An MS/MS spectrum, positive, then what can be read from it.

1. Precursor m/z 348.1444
strong (>30%): 147.044 [C9H7O2+] 149.060 [C9H9O2+ (C9H13NO4 lost)] 295.097 [C18H15O4+ (2 H2O + NH3 lost)]
medium (5-30%): 81.070 [C6H9+] 93.070 [C7H9+] 95.049 [C6H7O+] 95.086 [C7H11+] 97.065 [C6H9O+] 99.044 [C5H7O2+] 107.086 [C8H11+] 109.065 [C7H9O+] 111.081 [C7H11O+] 121.029 [C7H5O2+] 123.044 [C7H7O2+] 123.081 [C8H11O+] 125.097 [C8H13O+] 135.081 [C9H11O+] 149.096 [C10H13O+ (C8H9NO5 lost)] 153.091 [C9H13O2+ (C9H9NO4 lost)] 181.123 [C11H17O2+ (C7H5NO4 lost)] 253.086 [C16H13O3+ (C2H9NO3 lost)] 267.196 277.086 [C18H13O3+ (H9NO3 lost)] 277.180 278.089 296.100 304.203 313.107 [C18H17O5+ (H2O + NH3 lost)]
-> Likely formula C18H18O6 ([M+NH4]+, ion C18H22NO6+). Confidence 0.93. Eluted at 182 s.

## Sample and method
Source: Homo sapiens
Mass spectrometer: Q Exactive
Study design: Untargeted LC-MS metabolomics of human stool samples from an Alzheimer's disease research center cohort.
Material: stool
Title: U19 Stanford ADRC Samples
MassIVE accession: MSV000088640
